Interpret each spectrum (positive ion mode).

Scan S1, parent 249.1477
- 120.080(369)
- 177.091(3699) "C11H13O2+ (loss of C4H8O)"
- 231.138(657) "C15H19O2+ (loss of H2O)"
- 249.148(10000) "C15H21O3+ (precursor)"
Call: Composition C15H21O3+; not identified further. RT 188 s.

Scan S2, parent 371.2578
- 81.070(1044) "C6H9+"
- 95.085(1594) "C7H11+"
- 135.117(1307) "C10H15+"
- 147.117(1028) "C11H15+"
- 157.101(1586) "C12H13+"
- 159.117(1306) "C12H15+"
- 175.112(2281) "C12H15O+ (loss of C12H20O2)"
- 335.236(969) "C24H31O+ (loss of 2 H2O)"
- 353.247(3604) "C24H33O2+ (loss of H2O)"
- 371.258(10000) "C24H35O3+ (precursor)"
Call: Composition C24H35O3+; not identified further. RT 292 s.

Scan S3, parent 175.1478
- 81.070(1826) "C6H9+ (loss of C7H10)"
- 91.054(692) "C7H7+ (loss of C6H12)"
- 93.070(1072) "C7H9+ (loss of C6H10)"
- 95.085(762) "C7H11+ (loss of C6H8)"
- 105.070(1782) "C8H9+ (loss of C5H10)"
- 119.085(2529) "C9H11+ (loss of C4H8)"
- 133.101(1986) "C10H13+ (loss of C3H6)"
- 147.117(1221) "C11H15+ (loss of C2H4)"
- 151.938(1058)
- 175.148(10000) "C13H19+ (precursor)"
Call: Composition C13H19+; not identified further. RT 321 s.

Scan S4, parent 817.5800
- 105.070(602) "C8H9+"
- 133.101(632) "C10H13+"
- 135.117(647) "C10H15+"
- 145.101(864) "C11H13+"
- 159.117(2637) "C12H15+"
- 337.253(2446) "C24H33O+"
- 355.263(10000) "C24H35O2+"
- 356.266(724)
- 373.274(4880) "C24H37O3+"
- 391.283(2224) "C24H39O4+"
Call: Composition C48H81O10+; not identified further. RT 282 s.
Chance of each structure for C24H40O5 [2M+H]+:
30% Muricholic acid, CC(CCC(=O)O)C1CCC2C3C(O)C(O)C4CC(O)CCC4(C)C3CCC12C
70% not listed

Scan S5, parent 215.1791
- 105.070(625) "C8H9+ (loss of C8H14)"
- 107.086(512) "C8H11+ (loss of C8H12)"
- 119.086(1116) "C9H11+ (loss of C7H12)"
- 121.101(461) "C9H13+ (loss of C7H10)"
- 133.101(1394) "C10H13+ (loss of C6H10)"
- 133.927(1238)
- 145.101(1154) "C11H13+ (loss of C5H10)"
- 151.938(1600)
- 159.116(1661) "C12H15+ (loss of C4H8)"
- 215.179(10000) "C16H23+ (precursor)"
Call: Composition C16H23+; not identified further. RT 321 s.

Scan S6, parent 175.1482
- 69.070(296) "C5H9+ (loss of C8H10)"
- 81.070(1138) "C6H9+ (loss of C7H10)"
- 91.054(318) "C7H7+ (loss of C6H12)"
- 95.085(698) "C7H11+ (loss of C6H8)"
- 105.070(1630) "C8H9+ (loss of C5H10)"
- 119.085(4839) "C9H11+ (loss of C4H8)"
- 133.101(5371) "C10H13+ (loss of C3H6)"
- 147.117(1519) "C11H15+ (loss of C2H4)"
- 160.088(345)
- 175.148(10000) "C13H19+ (precursor)"
Call: Composition C13H19+; not identified further. RT 175 s.
Chance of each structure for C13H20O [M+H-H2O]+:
12% 2,5,5-trimethyl-1,3,6,7-tetrahydronaphthalen-2-ol, CC1(O)CC=C2C(=CCCC2(C)C)C1
3% CC1=CC2=CC(O)CC(C)(C)C2CC1 (in silico)
85% not listed

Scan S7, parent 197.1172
- 107.085(10000) "C8H11+ (loss of C3H6O3)"
- 108.089(299)
- 113.964(1027)
- 131.974(289)
- 133.101(4380) "C10H13+ (loss of CH2O2 + H2O)"
- 135.117(1348) "C10H15+ (loss of CH2O3)"
- 137.096(345) "C9H13O+ (loss of C2H4O2)"
- 161.096(1742) "C11H13O+ (loss of 2 H2O)"
- 179.107(2119) "C11H15O2+ (loss of H2O)"
- 197.117(6562) "C11H17O3+ (precursor)"
Call: Tentative: Loliolide (C11H16O3, [M+H]+), CC1(C)CC(O)CC2(C)OC(=O)C=C12, or a close isomer. RT 155 s.

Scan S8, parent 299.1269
- 107.049(7261) "C7H7O+ (piece *Cc1cccc(O)c1)"
- 133.065(10000) "C9H9O+ (loss of C9H10O3)"
- 145.065(621) "C10H9O+ (loss of C8H10O3)"
- 149.060(697) "C9H9O2+ (loss of C9H10O2)"
- 159.081(523) "C11H11O+ (loss of C7H8O3)"
- 235.111(756) "C17H15O+ (loss of CH2O2 + H2O)"
- 245.096(778) "C18H13O+ (loss of 3 H2O)"
- 263.106(1897) "C18H15O2+ (loss of 2 H2O)"
- 281.117(1192) "C18H17O3+ (loss of H2O)"
- 299.127(713) "C18H19O4+ (precursor)"
Call: Neutral formula C18H18O4 ([M+H]+); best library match Enterolactone, SMILES O=C1OCC(Cc2cccc(O)c2)C1Cc1cccc(O)c1. RT 253 s.

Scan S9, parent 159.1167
- 91.054(265) "C7H7+ (loss of C5H8)"
- 102.091(280)
- 105.070(558) "C8H9+ (loss of C4H6)"
- 117.070(1266) "C9H9+ (loss of C3H6)"
- 117.959(717)
- 119.086(336) "C9H11+ (loss of C3H4)"
- 129.070(262) "C10H9+ (loss of C2H6)"
- 131.086(1769) "C10H11+ (loss of C2H4)"
- 144.093(931) "C11H12+•"
- 159.117(10000) "C12H15+ (precursor)"
Call: Composition C12H15+; not identified further. RT 282 s.

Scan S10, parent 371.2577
- 95.085(1204) "C7H11+"
- 145.101(1080) "C11H13+"
- 159.116(1260) "C12H15+"
- 197.132(1536) "C15H17+ (loss of C9H18O3)"
- 243.138(1072) "C16H19O2+ (loss of C8H16O)"
- 317.228(1337)
- 335.236(5269) "C24H31O+ (loss of 2 H2O)"
- 353.247(9258) "C24H33O2+ (loss of H2O)"
- 354.252(1616)
- 371.258(10000) "C24H35O3+ (precursor)"
Call: Composition C24H35O3+; not identified further. RT 277 s.

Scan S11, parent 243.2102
- 81.070(1038) "C6H9+ (loss of C12H18)"
- 95.085(1626) "C7H11+ (loss of C11H16)"
- 109.101(706) "C8H13+ (loss of C10H14)"
- 133.101(872) "C10H13+ (loss of C8H14)"
- 135.117(1235) "C10H15+ (loss of C8H12)"
- 147.117(1438) "C11H15+ (loss of C7H12)"
- 149.132(1232) "C11H17+ (loss of C7H10)"
- 161.132(948) "C12H17+ (loss of C6H10)"
- 187.148(1300) "C14H19+ (loss of C4H8)"
- 243.210(10000) "C18H27+ (precursor)"
Call: Composition C18H27+; not identified further. RT 320 s.

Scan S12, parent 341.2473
- 105.070(1261) "C8H9+"
- 107.085(833) "C8H11+"
- 119.086(849) "C9H11+"
- 133.101(1060) "C10H13+"
- 145.101(1223) "C11H13+ (loss of C12H20O2)"
- 147.117(1137) "C11H15+ (loss of C12H18O2)"
- 159.117(1343) "C12H15+ (loss of C11H18O2)"
- 173.133(995) "C13H17+ (loss of C10H16O2)"
- 185.132(1295) "C14H17+ (loss of C9H16O2)"
- 341.247(10000) "C23H33O2+ (precursor)"
Call: Composition C23H33O2+; not identified further. RT 290 s.
Chance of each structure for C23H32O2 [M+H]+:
13% CC=C1CCC2C(=C1C)CC1C2CC=C2CC(OC(C)=O)CCC21C
8% CC(=O)OC1CCC2(C)C(=CCC3C4=CC(C)=C(C)C4(C)CCC32)C1
6% C=C1CC2(C)CCC3C(CC=C4CC(OC(C)=O)CCC43C)C2C1=C
73% not listed

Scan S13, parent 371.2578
- 95.085(1039) "C7H11+"
- 118.118(676)
- 147.117(765) "C11H15+"
- 155.085(667) "C12H11+"
- 157.101(1094) "C12H13+"
- 159.117(2319) "C12H15+"
- 225.163(663) "C17H21+ (loss of C7H14O3)"
- 335.235(1088)
- 353.248(6367) "C24H33O2+ (loss of H2O)"
- 371.258(10000) "C24H35O3+ (precursor)"
Call: Composition C24H35O3+; not identified further. RT 266 s.

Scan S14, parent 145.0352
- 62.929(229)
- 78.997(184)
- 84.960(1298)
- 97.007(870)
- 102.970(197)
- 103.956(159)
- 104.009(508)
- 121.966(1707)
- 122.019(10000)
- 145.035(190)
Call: No confident match or formula. RT 133 s.

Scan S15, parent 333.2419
- 93.070(810) "C7H9+"
- 107.086(1099) "C8H11+"
- 109.101(907) "C8H13+"
- 135.116(1060) "C10H15+ (loss of C11H18O3)"
- 147.117(1108) "C11H15+ (loss of C10H18O3)"
- 149.132(1755) "C11H17+ (loss of C10H16O3)"
- 161.132(1048) "C12H17+ (loss of C9H16O3)"
- 279.211(1126) "C21H27+ (loss of 3 H2O)"
- 297.221(1171) "C21H29O+ (loss of 2 H2O)"
- 333.242(10000) "C21H33O3+ (precursor)"
Call: C21H33O3+; most likely C21H32O3 as [M+H]+. No structure assigned. RT 253 s.
Chance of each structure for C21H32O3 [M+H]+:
10% CC12CCC3C(CCC4CC(O)CCC43C)C1CC=C2C(=O)CO (in silico)
7% Alfaxalone, CC(=O)C1CCC2C3CCC4CC(O)CCC4(C)C3C(=O)CC12C
6% CC(=O)C1=CC(O)C2C3CCC4CC(O)CCC4(C)C3CCC12C
4% CC(=O)C1CC2C3CCC4CC(O)CCC4(C)C3CCC2(C)C1=O
3% CC(=O)C12OC1CC1C3CCC4CC(O)CCC4(C)C3CCC12C
70% not listed

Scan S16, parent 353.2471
- 143.085(2086) "C11H11+"
- 225.164(1689) "C17H21+ (loss of C7H12O2)"
- 235.148(4871) "C18H19+ (loss of C6H14O2)"
- 245.153(1481) "C16H21O2+ (loss of C8H12)"
- 253.158(3699) "C18H21O+ (loss of C6H12O)"
- 271.169(4666) "C18H23O2+ (loss of C6H10)"
- 297.184(2057) "C20H25O2+ (loss of C4H8)"
- 317.226(2952) "C24H29+ (loss of 2 H2O)"
- 335.236(4065) "C24H31O+ (loss of H2O)"
- 353.247(10000) "C24H33O2+ (precursor)"
Call: Composition C24H33O2+; not identified further. RT 277 s.

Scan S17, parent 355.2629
- 81.070(1586) "C6H9+"
- 105.070(1161) "C8H9+"
- 107.085(1038) "C8H11+"
- 135.117(1022) "C10H15+"
- 145.101(1127) "C11H13+"
- 147.117(1085) "C11H15+"
- 159.117(1482) "C12H15+ (loss of C12H20O2)"
- 161.132(945) "C12H17+ (loss of C12H18O2)"
- 213.164(1273) "C16H21+ (loss of C8H14O2)"
- 355.263(10000) "C24H35O2+ (precursor)"
Call: Composition C24H35O2+; not identified further. Likely class: Steroids and steroid derivatives. RT 263 s.

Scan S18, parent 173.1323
- 117.070(916) "C9H9+ (loss of C4H8)"
- 119.086(342) "C9H11+ (loss of C4H6)"
- 131.085(3691) "C10H11+ (loss of C3H6)"
- 143.086(242) "C11H11+ (loss of C2H6)"
- 145.101(1982) "C11H13+ (loss of C2H4)"
- 149.940(905)
- 149.959(228)
- 150.015(309)
- 158.109(1097) "C12H14+•"
- 173.132(10000) "C13H17+ (precursor)"
Call: Composition C13H17+; not identified further. RT 282 s.
Chance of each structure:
10% 4,6,7-trimethyl-1,2,3,4-tetrahydronaphthalen-1-ol, Cc1cc2c(cc1C)C(O)CCC2C as [M+H-H2O]+
4% 2,2,4,7-tetramethyl-1,3-dihydroinden-1-ol, Cc1ccc(C)c2c1CC(C)(C)C2O as [M+H-H2O]+
3% 1,1,6-Trimethyl-1,2-dihydronaphthalene, Cc1ccc2c(c1)C=CCC2(C)C as [M+H]+
83% not listed

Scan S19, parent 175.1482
- 56.995(420)
- 81.070(734) "C6H9+ (loss of C7H10)"
- 91.054(626) "C7H7+ (loss of C6H12)"
- 105.070(2255) "C8H9+ (loss of C5H10)"
- 119.086(4385) "C9H11+ (loss of C4H8)"
- 133.101(4592) "C10H13+ (loss of C3H6)"
- 147.117(1680) "C11H15+ (loss of C2H4)"
- 151.937(1041)
- 175.148(10000) "C13H19+ (precursor)"
Call: Composition C13H19+; not identified further. RT 186 s.
Chance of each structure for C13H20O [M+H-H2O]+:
12% 2,5,5-trimethyl-1,3,6,7-tetrahydronaphthalen-2-ol, CC1(O)CC=C2C(=CCCC2(C)C)C1
3% CC1=CC2=CC(O)CC(C)(C)C2CC1 (in silico)
85% not listed

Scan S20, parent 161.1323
- 67.054(412) "C5H7+ (loss of C7H10)"
- 79.054(274) "C6H7+ (loss of C6H10)"
- 81.070(977) "C6H9+ (loss of C6H8)"
- 91.054(1549) "C7H7+ (loss of C5H10)"
- 93.070(1257) "C7H9+ (loss of C5H8)"
- 105.070(3135) "C8H9+ (loss of C4H8)"
- 119.085(5356) "C9H11+ (loss of C3H6)"
- 119.957(1076)
- 133.101(2703) "C10H13+ (loss of C2H4)"
- 161.132(10000) "C12H17+ (precursor)"
Call: Composition C12H17+; not identified further. RT 322 s.

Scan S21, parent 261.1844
- 95.085(1632) "C7H11+ (loss of C10H14O2)"
- 105.070(1572) "C8H9+ (loss of C9H16O2)"
- 107.086(1228) "C8H11+ (loss of C9H14O2)"
- 119.086(3464) "C9H11+ (loss of C8H14O2)"
- 133.101(3826) "C10H13+ (loss of C7H12O2)"
- 147.117(3701) "C11H15+ (loss of C6H10O2)"
- 160.125(1340) "C12H16+•"
- 161.132(2529) "C12H17+ (loss of C5H8O2)"
- 201.164(1660) "C15H21+ (loss of C2H4O2)"
- 261.185(10000) "C17H25O2+ (precursor)"
Call: Composition C17H25O2+; not identified further. RT 320 s.

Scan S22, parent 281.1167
- 105.070(434) "C8H9+ (loss of C10H8O3)"
- 107.049(603) "C7H7O+ (loss of C11H10O2)"
- 133.065(10000) "C9H9O+ (loss of C9H8O2)"
- 134.068(429)
- 149.060(957) "C9H9O2+ (loss of C9H8O)"
- 235.112(199)
- 245.096(695) "C18H13O+ (loss of 2 H2O)"
- 248.083(211)
- 263.106(1567) "C18H15O2+ (loss of H2O)"
- 281.117(1951) "C18H17O3+ (precursor)"
Call: Composition C18H17O3+; not identified further. Likely class: Furanoid lignans. RT 254 s.
Chance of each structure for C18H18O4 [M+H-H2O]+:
30% Enterolactone, O=C1OCC(Cc2cccc(O)c2)C1Cc1cccc(O)c1
70% not listed

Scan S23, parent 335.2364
- 81.070(1407) "C6H9+"
- 107.085(2081) "C8H11+"
- 119.085(1625) "C9H11+"
- 135.117(1757) "C10H15+"
- 147.117(1324) "C11H15+ (loss of C13H16O)"
- 157.101(1464) "C12H13+ (loss of C12H18O)"
- 159.117(2017) "C12H15+ (loss of C12H16O)"
- 281.226(1556) "C21H29+ (loss of C3H2O)"
- 299.238(2076)
- 335.235(10000) "C24H31O+ (precursor)"
Call: Composition C24H31O+; not identified further. May be an in-source fragment. RT 295 s.

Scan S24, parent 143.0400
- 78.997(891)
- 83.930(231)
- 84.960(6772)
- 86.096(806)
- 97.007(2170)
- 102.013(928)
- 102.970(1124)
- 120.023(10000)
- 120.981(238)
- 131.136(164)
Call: No confident match or formula. RT 121 s.

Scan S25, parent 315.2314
- 85.065(4937) "C5H9O+"
- 95.086(577) "C7H11+"
- 131.085(491) "C10H11+ (loss of C11H20O2)"
- 135.116(489) "C10H15+ (loss of C11H16O2)"
- 205.122(810) "C13H17O2+ (loss of C8H14)"
- 215.143(815) "C15H19O+ (loss of C6H12O)"
- 223.147(1915)
- 279.211(797) "C21H27+ (loss of 2 H2O)"
- 297.220(2585) "C21H29O+ (loss of H2O)"
- 315.231(10000) "C21H31O2+ (precursor)"
Call: Composition C21H31O2+; not identified further. RT 299 s.

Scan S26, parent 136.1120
- 79.054(266) "C6H7+ (loss of C3H7N)"
- 81.070(302) "C6H9+ (loss of C3H5N)"
- 91.054(217) "C7H7+ (loss of C2H7N)"
- 93.070(205) "C7H9+ (loss of C2H5N)"
- 95.085(80) "C7H11+ (loss of C2H3N)"
- 107.049(181)
- 107.086(102) "C8H11+ (loss of CH3N)"
- 109.065(480)
- 121.088(707) "C8H11N+•"
- 136.112(10000) "C9H14N+ (precursor)"
Call: Composition C9H14N+; not identified further. RT 244 s.

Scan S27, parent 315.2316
- 81.070(1070) "C6H9+"
- 95.086(2335) "C7H11+"
- 107.085(1101) "C8H11+"
- 119.086(1287) "C9H11+ (loss of C12H20O2)"
- 159.117(1091) "C12H15+ (loss of C9H16O2)"
- 171.117(1320) "C13H15+ (loss of C8H16O2)"
- 172.120(1051)
- 251.095(3125)
- 297.220(5215) "C21H29O+ (loss of H2O)"
- 315.231(10000) "C21H31O2+ (precursor)"
Call: Composition C21H31O2+; not identified further. RT 269 s.
Chance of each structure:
7% 3alpha-Hydroxytibolone, C#CC1(O)CCC2C3C(C)CC4=C(CCC(O)C4)C3CCC21C as [M+H]+
6% 5beta-dihydrodeoxycorticosterone, CC12CCC(=O)CC1CCC1C2CCC2(C)C(C(=O)CO)CCC12 as [M+H-H2O]+
4% 16-Dehydropregnenolone, CC(=O)C1=CCC2C3CC=C4CC(O)CCC4(C)C3CCC12C as [M+H]+
83% not listed

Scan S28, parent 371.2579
- 107.086(984) "C8H11+"
- 145.101(2205) "C11H13+"
- 159.117(1171) "C12H15+"
- 171.116(922) "C13H15+"
- 185.133(845) "C14H17+ (loss of C10H18O3)"
- 197.131(851) "C15H17+ (loss of C9H18O3)"
- 211.149(1335) "C16H19+ (loss of C8H16O3)"
- 335.235(1167)
- 353.247(9082) "C24H33O2+ (loss of H2O)"
- 371.257(10000) "C24H35O3+ (precursor)"
Call: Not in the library, but it fragments like 9-acetyl-17-hydroxy-10,14-dimethyl-20-oxahexacyclo[11.9.0.0<2,10>.0<4,9>.0<14, 19>.0<19,21>]docosane (CC(=O)C12CCCCC1CC1C3CC4OC45CC(O)CCC5(C)C3CCC12C) offset by -16.0313 = -CH4. That gives C24H34O3 ([M+H]+). The scaffold is a hypothesis. RT 240 s.

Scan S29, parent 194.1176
- 55.055(253) "C4H7+ (loss of C7H9NO2)"
- 58.066(1591) "C3H8N+ (loss of C8H8O2)"
- 71.952(727)
- 94.065(1180) "C6H8N+ (loss of C5H8O2)"
- 111.968(234)
- 123.117(239) "C9H15+ (loss of C2HNO2)"
- 133.101(1091) "C10H13+ (loss of CH3NO2)"
- 135.044(5249) "C8H7O2+ (loss of C3H9N)"
- 136.048(257)
- 194.117(10000) "C11H16NO2+ (precursor)"
Call: Composition C11H16NO2+; not identified further. RT 165 s.
Chance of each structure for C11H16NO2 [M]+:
18% (4-carboxyphenyl)methyl-trimethylazanium, C[N+](C)(C)Cc1ccc(C(=O)O)cc1
4% (3-carboxyphenyl)methyl-trimethylazanium, C[N+](C)(C)Cc1cccc(C(=O)O)c1
78% not listed

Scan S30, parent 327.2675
- 107.085(1342) "C8H11+"
- 133.101(1083) "C10H13+ (loss of C13H22O)"
- 147.117(1774) "C11H15+ (loss of C12H20O)"
- 149.132(1207) "C11H17+ (loss of C12H18O)"
- 161.133(2585) "C12H17+ (loss of C11H18O)"
- 199.148(1312) "C15H19+ (loss of C8H16O)"
- 201.164(2683) "C15H21+ (loss of C8H14O)"
- 215.179(3145) "C16H23+ (loss of C7H12O)"
- 309.256(6509) "C23H33+ (loss of H2O)"
- 327.268(10000) "C23H35O+ (precursor)"
Call: Composition C23H35O+; not identified further. RT 325 s.
Chance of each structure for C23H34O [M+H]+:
7% C=C1C=CCC23CCC4C(CCC5CC(O)CCC54C)C2CCC13
6% C#CC(C)C1CCC2C3CC=C4CC(O)CCC4(C)C3CCC12C
3% CC1CC(O)CC2CCC3=C4CCC5CCCCC5C4=CCC3C12
84% not listed

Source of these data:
Sample origin: Rattus
Mass spectrometer: Q Exactive
Preparation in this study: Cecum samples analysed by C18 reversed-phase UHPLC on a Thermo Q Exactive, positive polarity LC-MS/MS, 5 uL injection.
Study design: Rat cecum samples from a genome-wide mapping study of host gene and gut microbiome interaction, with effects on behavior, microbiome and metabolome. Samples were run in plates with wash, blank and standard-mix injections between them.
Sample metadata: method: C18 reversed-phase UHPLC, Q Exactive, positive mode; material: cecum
Title: SEED - Rat Cecum
